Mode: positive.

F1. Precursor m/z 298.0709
++++ [over 50%]: m/z 280.0604 [C16H10NO4+ loss of H2O]
+++ [20 to 50%]: m/z 224.0701 [C14H10NO2+ loss of C2H2O3] 252.0657 [C15H10NO3+ loss of CH2O2]
++ [5 to 20%]: m/z 179.0332 [C9H7O4+] 182.0598 [C12H8NO+] 183.0671 196.0741 [C13H10NO+] 238.0489 [C14H8NO3+ loss of C2H4O2] 281.0636
+ [up to 5%]: m/z 206.0607 210.0559 225.0742 253.0692 254.0800 [C15H12NO3+ loss of CO2]
Annotation: Likely formula C16H11NO5 ([M+H]+, ion C16H12NO5+). Retention time: 178 s.
Possible structures for C16H11NO5 [M+H]+ (probability): O=C(O)C=Cc1coc(C=C2Oc3ccccc3NC2=O)c1, p=6%; O=C(O)C=Cc1ccc(C=C2Oc3ccccc3NC2=O)o1, p=5%; other, p=89%

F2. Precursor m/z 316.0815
++++ [over 50%]: m/z 280.0606 [C16H10NO4+ loss of 2 H2O]
++ [5 to 20%]: m/z 179.0331 [C9H7O4+] 224.0696 [C14H10NO2+ loss of C2H4O4] 238.0501 [C14H8NO3+ loss of C2H6O3] 252.0650 [C15H10NO3+ loss of CH2O2 + H2O] 281.0639
+ [up to 5%]: m/z 196.0756 210.0555 253.0679 254.0807 [C15H12NO3+ loss of CH2O3] 298.0712 [C16H12NO5+ loss of H2O]
Annotation: Likely formula C16H13NO6 ([M+H]+, ion C16H14NO6+). Retention time: 174 s.

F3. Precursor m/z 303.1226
++++ [over 50%]: m/z 159.0430 [C10H7O2+] 207.0646 [C11H11O4+ loss of C6H8O] 245.0441 [C13H9O5+ loss of C4H10]
+++ [20 to 50%]: m/z 177.0546 [C10H9O3+] 189.0537 [C11H9O3+] 230.0213
++ [5 to 20%]: m/z 187.0386 [C11H7O3+] 217.0479 [C12H9O4+ loss of C5H10O] 231.0646 [C13H11O4+ loss of C4H8O] 240.2333 244.0352 247.0572 259.0603 [C14H11O5+ loss of C3H8] 290.0404
Annotation: Composition C17H19O5+; not identified further. Retention time: 245 s.

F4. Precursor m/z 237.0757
++++ [over 50%]: m/z 161.0588 [C10H9O2+ loss of C2H4O3] 163.0752 [C10H11O2+ loss of C2H2O3] 191.0695 [C11H11O3+ loss of CH2O2] 219.0645 [C12H11O4+ loss of H2O]
+++ [20 to 50%]: m/z 105.0693 [C8H9+] 133.0636 [C9H9O+] 135.0794 [C9H11O+] 237.0740 [C12H13O5+ precursor]
++ [5 to 20%]: m/z 103.0535 [C8H7+] 148.0510 [C9H8O2+•] 163.0384 [C9H7O3+ loss of C3H6O2] 164.0789 176.0470 [C10H8O3+•] 192.0408 [C10H8O4+•]
Annotation: Likely formula C12H12O5 ([M+H]+, ion C12H13O5+). Retention time: 189 s.

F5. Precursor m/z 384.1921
++++ [over 50%]: m/z 165.0654 [C8H9N2O2+]
+++ [20 to 50%]: m/z 137.0702 [C7H9N2O+] 170.0677 [C7H10N2O3+•] 298.1186
++ [5 to 20%]: m/z 142.0727 152.0576 [C7H8N2O2+•] 153.0650 [C7H9N2O2+] 166.0695 280.1071 [C16H14N3O2+] 366.1819
+ [up to 5%]: m/z 270.1245 297.1108 [C18H17O4+ loss of C3H9N3] 299.1215 321.1595 [C20H21N2O2+ loss of CH5NO2]
Annotation: Likely formula C21H25N3O4 ([M+H]+, ion C21H26N3O4+). Retention time: 206 s.
Possible structures for C21H25N3O4 [M+H]+ (probability): C=CC(C)(C)C12Nc3ccccc3C1(O)CC1C(=O)N3CCCC3(O)C(=O)N12 (in silico), p=12%; CC(C)CC1N2C(=O)C3CCCN3C(=O)C2(O)CC12C(=O)Nc1ccccc12, p=3%; other, p=85%

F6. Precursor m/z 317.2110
++++ [over 50%]: m/z 107.0847 [C8H11+] 109.1005 [C8H13+] 135.1163 [C10H15+] 153.0906 [C9H13O2+] 163.1110 [C11H15O+]
+++ [20 to 50%]: m/z 121.1009 [C9H13+] 133.1002 [C10H13+] 135.0791 [C9H11O+] 145.1007 [C11H13+] 159.1162 [C12H15+] 191.1059 [C12H15O2+]
++ [5 to 20%]: m/z 93.0693 [C7H9+] 125.0954 [C8H13O+] 299.2020
Annotation: Likely formula C20H28O3 ([M+H]+, ion C20H29O3+). Retention time: 253 s.

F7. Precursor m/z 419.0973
++++ [over 50%]: m/z 163.0384 [C9H7O3+]
+++ [20 to 50%]: m/z 191.0337 [C10H7O4+]
++ [5 to 20%]: m/z 135.0433 [C8H7O2+] 164.0413 165.0528 192.0400 193.0484 [C10H9O4+] 271.0594 [C15H11O5+] 299.0541 [C16H11O6+] 313.0699 [C17H13O6+] 341.0657 [C18H13O7+ loss of C2H6O3]
+ [up to 5%]: m/z 342.0680
Annotation: Composition C20H19O10+; not identified further. Retention time: 176 s.

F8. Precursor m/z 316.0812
++++ [over 50%]: m/z 280.0604 [C16H10NO4+ loss of 2 H2O]
++ [5 to 20%]: m/z 224.0702 [C14H10NO2+ loss of C2H4O4] 238.0504 252.0654 [C15H10NO3+ loss of CH2O2 + H2O] 254.0805 [C15H12NO3+ loss of CH2O3] 281.0643
+ [up to 5%]: m/z 179.0337 [C9H7O4+] 196.0751
Annotation: Likely formula C16H13NO6 ([M+H]+, ion C16H14NO6+). Retention time: 176 s.

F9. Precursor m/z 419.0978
++++ [over 50%]: m/z 163.0383 [C9H7O3+] 341.0656 [C18H13O7+ loss of C2H6O3]
+++ [20 to 50%]: m/z 165.0540 [C9H9O3+] 191.0335 [C10H7O4+] 193.0489 [C10H9O4+] 271.0591 [C15H11O5+] 299.0544 [C16H11O6+] 313.0703 [C17H13O6+] 342.0690
++ [5 to 20%]: m/z 164.0408 209.0447 [C10H9O5+] 295.0583 [C17H11O5+] 300.0579 314.0740
Annotation: Composition C20H19O10+; not identified further. Retention time: 174 s.

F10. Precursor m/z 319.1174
++++ [over 50%]: m/z 207.0650 [C11H11O4+] 245.0804 [C14H13O4+ loss of C3H6O2] 273.1123 [C16H17O4+ loss of CH2O2]
+++ [20 to 50%]: m/z 159.0443 [C10H7O2+] 177.0527 219.0656 227.1053 [C15H15O2+ loss of C2H4O4] 231.0652 [C13H11O4+ loss of C4H8O2] 247.0955 [C14H15O4+ loss of C3H4O2] 301.1068 [C17H17O5+ loss of H2O]
++ [5 to 20%]: m/z 255.1007 [C16H15O3+ loss of CH2O2 + H2O] 259.0957 [C15H15O4+ loss of C2H4O2] 271.0967 [C16H15O4+ loss of CH4O2] 283.0959 [C17H15O4+ loss of 2 H2O]
Annotation: Likely formula C17H18O6 ([M+H]+, ion C17H19O6+). Retention time: 206 s.

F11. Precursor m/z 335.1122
++++ [over 50%]: m/z 175.0393 [C10H7O3+] 207.0654 [C11H11O4+] 271.0968 [C16H15O4+ loss of CH2O2 + H2O] 299.0920 317.1026
+++ [20 to 50%]: m/z 205.0478 [C11H9O4+] 225.0895 [C15H13O2+] 237.0387 [C11H9O6+ loss of C6H10O] 245.0808 [C14H13O4+ loss of C3H6O3] 253.0862 [C16H13O3+ loss of CH6O4] 256.0733 [C15H12O4+•] 257.0803 [C15H13O4+ loss of C2H6O3] 273.1072 301.1071
Annotation: Likely formula C17H18O7 ([M+H]+, ion C17H19O7+). Retention time: 189 s.

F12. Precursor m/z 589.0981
++++ [over 50%]: m/z 441.0607 [C25H13O8+] 470.0632 [C26H14O9+•] 483.0719 511.0667 [C28H15O10+ loss of C2H6O3]
+++ [20 to 50%]: m/z 231.0285 [C12H7O5+] 247.0597 [C13H11O5+] 259.0601 [C14H11O5+] 287.0551 [C15H11O6+] 313.0347 [C16H9O7+] 442.0657 [C25H14O8+•] 469.0560 512.0708 571.0878 [C30H19O12+ loss of H2O] 589.0987 [C30H21O13+ precursor]
Annotation: Composition C30H21O13+; not identified further. Class: Naphthopyrans. Retention time: 276 s.

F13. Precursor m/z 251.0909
++++ [over 50%]: m/z 207.0645 [C11H11O4+ loss of C2H4O]
+++ [20 to 50%]: m/z 161.0590 [C10H9O2+ loss of C3H6O3] 189.0538 [C11H9O3+ loss of C2H6O2]
++ [5 to 20%]: m/z 167.0328 [C8H7O4+ loss of C5H8O] 179.0690 [C10H11O3+ loss of C3H4O2] 191.0700 [C11H11O3+ loss of C2H4O2] 208.0688 233.0793 [C13H13O4+ loss of H2O] 251.0914 [C13H15O5+ precursor]
+ [up to 5%]: m/z 121.0281 133.0637 [C9H9O+] 163.0740 176.0463 190.0587
Annotation: Likely formula C13H14O5 ([M+H]+, ion C13H15O5+). Class: Benzopyrans. Retention time: 164 s.
Possible structures for C13H14O5 [M+H]+ (probability): 2-(2'-hydroxypropyl)-5-methyl-7,8-dihydroxy-chromone, Cc1cc(O)c(O)c2oc(CC(C)O)cc(=O)c12, p=24%; other, p=76%

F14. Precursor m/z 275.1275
++++ [over 50%]: m/z 159.0437 [C10H7O2+] 207.0647 [C11H11O4+ loss of C5H8]
+++ [20 to 50%]: m/z 177.0538 [C10H9O3+ loss of C6H10O]
++ [5 to 20%]: m/z 91.0534 [C7H7+] 103.0535 [C8H7+] 131.0486 [C9H7O+] 145.0643 [C10H9O+] 160.0473 175.0759 179.0696 [C10H11O3+ loss of C6H8O] 208.0685
+ [up to 5%]: m/z 135.0793 161.0580 189.0908
Annotation: Composition C16H19O4+; not identified further. Class: Isocoumarans. Retention time: 246 s.

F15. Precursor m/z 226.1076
++++ [over 50%]: m/z 150.0907 [C9H12NO+ loss of C2H4O3]
+++ [20 to 50%]: m/z 106.0648 [C7H8N+]
++ [5 to 20%]: m/z 80.0500 [C5H6N+] 122.0962 [C8H12N+] 151.0917 180.1013 [C10H14NO2+ loss of CH2O2]
+ [up to 5%]: m/z 79.0526 123.0803 132.0807 [C9H10N+ loss of C2H6O4] 134.0976 162.0900
Annotation: Likely formula C11H15NO4 ([M+H]+, ion C11H16NO4+). Retention time: 172 s.
Possible structures for C11H15NO4 [M+H]+ (probability): O=C(O)CCCCn1cccc1C(=O)CO (in silico), p=13%; other, p=87%

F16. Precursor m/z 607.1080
++++ [over 50%]: m/z 247.0597 [C13H11O5+] 259.0602 [C14H11O5+] 275.0551 [C14H11O6+] 287.0550 [C15H11O6+] 589.0991
+++ [20 to 50%]: m/z 215.0339 [C12H7O4+] 231.0286 [C12H7O5+] 243.0290 [C13H7O5+] 244.0353 288.0610 313.0342 [C16H9O7+] 441.0615 469.0572 [C19H17O14+] 571.0876 [C30H19O12+ loss of 2 H2O]
Annotation: Tentative: Xanthoepocin 130120 (C30H22O14, [M+H]+), COC12OC1(C13OC1(OC)C(=O)c1cc4cc(C)oc(=O)c4c(O)c1C3O)C(O)c1c(cc3cc(C)oc(=O)c3c1O)C2=O, or a close isomer. Class: Organoheterocyclic compounds / Naphthopyrans. Retention time: 276 s.

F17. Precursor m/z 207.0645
++++ [over 50%]: m/z 103.0536 [C8H7+] 159.0442 [C10H7O2+ loss of CH4O2]
+++ [20 to 50%]: m/z 91.0533 [C7H7+] 131.0483 [C9H7O+ loss of C2H4O3] 177.0536 [C10H9O3+ loss of CH2O]
++ [5 to 20%]: m/z 77.0377 [C6H5+] 95.0489 [C6H7O+] 105.0462 122.0835 137.0217 147.0437 [C9H7O2+ loss of C2H4O2] 160.0478 161.1061 163.1214
Annotation: Composition C11H11O4+; not identified further. Retention time: 169 s.

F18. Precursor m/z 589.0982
++++ [over 50%]: m/z 523.0297
+++ [20 to 50%]: m/z 357.1304 441.0640 511.0662 [C28H15O10+ loss of C2H6O3] 524.0361 555.0569 571.0872 [C30H19O12+ loss of H2O]
++ [5 to 20%]: m/z 470.0627 [C26H14O9+•] 483.0721 484.0742 512.0733 [C28H16O10+•] 515.0611 [C27H15O11+ loss of C3H6O2] 539.0679 556.0591
Annotation: Likely formula C30H20O13 ([M+H]+, ion C30H21O13+). Retention time: 273 s.
Possible structures for C30H22O14 [M+H-H2O]+ (probability): Xanthoepocin 130120, COC12OC1(C13OC1(OC)C(=O)c1cc4cc(C)oc(=O)c4c(O)c1C3O)C(O)c1c(cc3cc(C)oc(=O)c3c1O)C2=O, p=16%; other, p=84%

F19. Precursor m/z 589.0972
++++ [over 50%]: m/z 247.0598 [C13H11O5+] 259.0596 [C14H11O5+]
+++ [20 to 50%]: m/z 231.0278 [C12H7O5+]
++ [5 to 20%]: m/z 215.0332 [C12H7O4+] 217.0483 [C12H9O4+] 243.0285 [C13H7O5+] 244.0356 248.0630 260.0631 273.0394 [C14H9O6+] 275.0547 [C14H11O6+] 287.0546 [C15H11O6+] 313.0345 [C16H9O7+] 331.0440 [C16H11O8+]
Annotation: Composition C30H21O13+; not identified further. Class: Naphthopyrans. Retention time: 248 s.

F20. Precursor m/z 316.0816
++++ [over 50%]: m/z 280.0605 [C16H10NO4+ loss of 2 H2O]
++ [5 to 20%]: m/z 179.0339 [C9H7O4+] 224.0700 [C14H10NO2+ loss of C2H4O4] 238.0497 [C14H8NO3+ loss of C2H6O3] 252.0656 [C15H10NO3+ loss of CH2O2 + H2O] 281.0639
+ [up to 5%]: m/z 182.0597 183.0672 253.0702 254.0799 [C15H12NO3+ loss of CH2O3] 298.0717
Annotation: Likely formula C16H13NO6 ([M+H]+, ion C16H14NO6+). Retention time: 178 s.

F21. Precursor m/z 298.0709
++++ [over 50%]: m/z 280.0600 [C16H10NO4+ loss of H2O]
+++ [20 to 50%]: m/z 252.0653 [C15H10NO3+ loss of CH2O2]
++ [5 to 20%]: m/z 179.0327 [C9H7O4+] 182.0599 [C12H8NO+] 183.0676 196.0748 [C13H10NO+] 210.0550 [C13H8NO2+ loss of C3H4O3] 224.0717 238.0517 281.0640
+ [up to 5%]: m/z 206.0607 233.0797 234.0532 [C15H8NO2+ loss of CH2O2 + H2O] 253.0703
Annotation: Likely formula C16H11NO5 ([M+H]+, ion C16H12NO5+). Retention time: 176 s.
Possible structures for C16H11NO5 [M+H]+ (probability): O=C(O)C=Cc1coc(C=C2Oc3ccccc3NC2=O)c1, p=6%; O=C(O)C=Cc1ccc(C=C2Oc3ccccc3NC2=O)o1, p=5%; other, p=89%

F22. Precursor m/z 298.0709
++++ [over 50%]: m/z 280.0600 [C16H10NO4+ loss of H2O]
++ [5 to 20%]: m/z 179.0338 [C9H7O4+] 182.0594 [C12H8NO+] 183.0659 196.0761 207.0658 210.0520 224.0691 [C14H10NO2+ loss of C2H2O3] 238.0487 [C14H8NO3+ loss of C2H4O2] 252.0646 [C15H10NO3+ loss of CH2O2] 281.0653
+ [up to 5%]: m/z 184.0744 [C12H10NO+] 206.0600 [C14H8NO+ loss of C2H4O4] 253.0701
Annotation: Likely formula C16H11NO5 ([M+H]+, ion C16H12NO5+). Retention time: 174 s.
Possible structures for C16H11NO5 [M+H]+ (probability): O=C(O)C=Cc1coc(C=C2Oc3ccccc3NC2=O)c1, p=6%; O=C(O)C=Cc1ccc(C=C2Oc3ccccc3NC2=O)o1, p=5%; other, p=89%

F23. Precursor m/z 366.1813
++++ [over 50%]: m/z 321.1600 [C20H21N2O2+ loss of CH3NO]
+++ [20 to 50%]: m/z 176.1071 [C11H14NO+] 279.1122 [C17H15N2O2+ loss of C4H9NO] 322.1636 366.1817 [C21H24N3O3+ precursor]
++ [5 to 20%]: m/z 113.0701 [C5H9N2O+] 175.0391 [C10H7O3+] 177.1120 178.1224 [C11H16NO+] 190.1225 [C12H16NO+] 268.1077 [C15H14N3O2+ loss of C6H10O] 280.1160 296.1026 [C16H14N3O3+ loss of C5H10] 301.1063
Annotation: Likely formula C21H23N3O3 ([M+H]+, ion C21H24N3O3+). Retention time: 220 s.
Possible structures for C21H23N3O3 [M+H]+ (probability): Brevianamide C, CC(C)C1CC23CCCN2C(=O)C1(C=C1Nc2ccccc2C1=O)NC3=O, p=19%; Brevianamide D, CC(C)C1CC2(C=C3Nc4ccccc4C3=O)NC(=O)C13CCCN3C2=O, p=13%; Brevianamide A, CC1(C)C2CC34CCCN3C(=O)C2(CC12Nc1ccccc1C2=O)N=C4O, p=7%; Brevianamide Y, CC1(C)C2CC34CCCN3C(=O)C2(CC12C(=O)Nc1ccccc12)NC4=O, p=3%; other, p=58%

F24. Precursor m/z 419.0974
++++ [over 50%]: m/z 163.0384 [C9H7O3+] 341.0658 [C18H13O7+ loss of C2H6O3]
+++ [20 to 50%]: m/z 165.0542 [C9H9O3+] 191.0333 [C10H7O4+] 193.0487 [C10H9O4+] 271.0600 [C15H11O5+] 299.0548 [C16H11O6+] 313.0696 [C17H13O6+] 342.0701
++ [5 to 20%]: m/z 164.0420 192.0392 209.0447 [C10H9O5+] 229.0502 272.0616
Annotation: Composition C20H19O10+; not identified further. Retention time: 173 s.

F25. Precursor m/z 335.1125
++++ [over 50%]: m/z 221.0445 [C11H9O5+] 271.0968 [C16H15O4+ loss of CH2O2 + H2O] 299.0910 [C17H15O5+ loss of 2 H2O]
+++ [20 to 50%]: m/z 175.0388 [C10H7O3+] 207.0653 [C11H11O4+] 219.0641 [C12H11O4+] 229.0487 [C13H9O4+] 245.0804 [C14H13O4+ loss of C3H6O3] 256.0746 257.0804 [C15H13O4+ loss of C2H6O3] 317.1020 [C17H17O6+ loss of H2O]
++ [5 to 20%]: m/z 211.0763 267.0652 [C16H11O4+ loss of CH8O3] 300.0956
Annotation: Composition C17H19O7+; not identified further. Retention time: 193 s.

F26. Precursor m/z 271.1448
++++ [over 50%]: m/z 214.0733 [C12H10N2O2+•]
+++ [20 to 50%]: m/z 215.0777 271.1443 [C16H19N2O2+ precursor]
++ [5 to 20%]: m/z 199.0499 [C11H7N2O2+ loss of C5H12]
+ [up to 5%]: m/z 159.0674
Annotation: Neutral formula C16H18N2O2 ([M+H]+); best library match Quinolactacin A, SMILES c12c(n(C)c3ccccc3c1=O)C(C(C)CC)NC2=O. Isomers are not excluded. (Organoheterocyclic compounds / Quinolines and derivatives). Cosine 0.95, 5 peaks. Retention time: 186 s.

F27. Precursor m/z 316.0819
++++ [over 50%]: m/z 280.0601 [C16H10NO4+ loss of 2 H2O]
++ [5 to 20%]: m/z 179.0331 [C9H7O4+] 224.0702 [C14H10NO2+ loss of C2H4O4] 238.0493 [C14H8NO3+ loss of C2H6O3] 252.0651 [C15H10NO3+ loss of CH2O2 + H2O] 281.0634
+ [up to 5%]: m/z 183.0670 254.0809 [C15H12NO3+ loss of CH2O3] 298.0689
Annotation: Likely formula C16H13NO6 ([M+H]+, ion C16H14NO6+). Retention time: 172 s.

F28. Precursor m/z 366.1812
++++ [over 50%]: m/z 167.0807 [C8H11N2O2+] 176.1067 [C11H14NO+] 321.1602
+++ [20 to 50%]: m/z 165.0650 [C8H9N2O2+] 235.1441 [C13H19N2O2+] 280.1082 310.1913 [C19H24N3O+ loss of C2O2]
++ [5 to 20%]: m/z 132.0431 [C8H6NO+] 138.1266 [C9H16N+] 139.0855 [C7H11N2O+] 177.1099 179.1540 [C11H19N2+] 188.1064 [C12H14NO+] 322.1624
Annotation: Neutral formula C21H23N3O3 ([M+H]+); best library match Brevianamide A, SMILES C1CCN2C(=O)C34CC5(Nc6ccccc6C5=O)C(C)(C)C3CC12C(=O)N4. Compound class: Organoheterocyclic compounds / Azaspirodecane derivatives. Retention time: 183 s.

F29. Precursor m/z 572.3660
++++ [over 50%]: m/z 170.1899 [C11H24N+] 271.2379 [C15H31N2O2+]
+++ [20 to 50%]: m/z 159.1123 [C7H15N2O2+] 175.0708 [C6H11N2O4+] 256.1289 [C11H18N3O4+] 270.1444 [C12H20N3O4+] 299.2330 [C16H31N2O3+] 357.1772
++ [5 to 20%]: m/z 183.1123 [C9H15N2O2+] 201.1234 [C9H17N2O3+] 272.2409 354.2393 [C20H34O5+•] 368.2545 375.1880 [C17H29NO8+•]
Annotation: Likely formula C27H49N5O8 ([M+H]+, ion C27H50N5O8+). Retention time: 251 s.

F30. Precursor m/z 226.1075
++++ [over 50%]: m/z 150.0908 [C9H12NO+ loss of C2H4O3]
+++ [20 to 50%]: m/z 106.0640 [C7H8N+]
++ [5 to 20%]: m/z 80.0501 [C5H6N+] 94.0648 [C6H8N+] 101.0588 [C5H9O2+] 107.0827 113.0574 122.0961 [C8H12N+] 123.0808 [C8H11O+] 132.0823 134.0946 151.0935 152.1055 [C9H14NO+ loss of C2H2O3] 180.1002
Annotation: Likely formula C11H15NO4 ([M+H]+, ion C11H16NO4+). Retention time: 174 s.
Possible structures for C11H15NO4 [M+H]+ (probability): O=C(O)CCCCn1cccc1C(=O)CO (in silico), p=13%; other, p=87%

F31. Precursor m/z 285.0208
++++ [over 50%]: m/z 92.0484 [C6H6N+] 108.0438 [C6H6NO+] 156.0108 [C6H6NO2S+]
++ [5 to 20%]: m/z 93.0528 109.0470 110.0609 130.0167 [C4H5ClN3+] 132.0109
+ [up to 5%]: m/z 65.0390 [C5H5+] 120.0567 123.0808 125.0686 250.1435
Annotation: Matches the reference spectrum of Sulfachloropyridazine. Formula C10H9ClN4O2S, ion [M+H]+, structure Nc1ccc(S(=O)(=O)Nc2ccc(Cl)nn2)cc1. Stereochemistry is not determined. (Benzenoids / Benzene and substituted derivatives). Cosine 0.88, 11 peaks. Retention time: 168 s.

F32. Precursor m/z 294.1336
++++ [over 50%]: m/z 120.0439 [C7H6NO+]
++ [5 to 20%]: m/z 83.0857 [C6H11+] 92.0486 [C6H6N+] 121.0466 138.0540 [C7H8NO2+] 175.0756 [C11H11O2+] 177.0551 207.0639 [C11H11O4+ loss of C4H9NO] 212.1068 [C14H14NO+ loss of CH6O4] 214.1217 [C14H16NO+ loss of CH4O4] 258.1125 [C15H16NO3+ loss of 2 H2O]
+ [up to 5%]: m/z 107.0492 [C7H7O+] 159.0433 [C10H7O2+] 162.0537 [C9H8NO2+]
Annotation: Likely formula C15H19NO5 ([M+H]+, ion C15H20NO5+). Retention time: 218 s.
Possible structures for C15H19NO5 [M+H]+ (probability): O=C(O)CCCCCCC(=O)Nc1ccccc1C(=O)O (in silico), p=23%; other, p=77%

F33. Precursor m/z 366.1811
++++ [over 50%]: m/z 154.0730 [C7H10N2O2+•] 224.1064 [C15H14NO+] 252.1026
+++ [20 to 50%]: m/z 158.0591 [C10H8NO+] 200.1058 [C13H14NO+] 210.0559 241.1329 [C15H17N2O+] 253.1004 [C20H13+] 298.1199 321.1590 [C20H21N2O2+ loss of CH3NO] 348.1701 [C21H22N3O2+ loss of H2O] 366.1817 [C21H24N3O3+ precursor]
++ [5 to 20%]: m/z 225.1084 270.1178
Annotation: Likely formula C21H23N3O3 ([M+H]+, ion C21H24N3O3+). Retention time: 217 s.

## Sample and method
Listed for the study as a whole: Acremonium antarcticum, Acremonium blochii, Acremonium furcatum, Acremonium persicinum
Acquired on: impact HD
Study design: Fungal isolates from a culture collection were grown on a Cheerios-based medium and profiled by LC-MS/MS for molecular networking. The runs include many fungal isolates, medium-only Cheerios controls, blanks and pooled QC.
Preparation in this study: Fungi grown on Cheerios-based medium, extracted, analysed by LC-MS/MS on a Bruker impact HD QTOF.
This injection: medium: Cheerios-based medium; method: LC-MS/MS, Bruker impact HD
Study: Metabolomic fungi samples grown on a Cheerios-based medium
Keywords: Metabolomic, fungi, Microbes, Cheerios
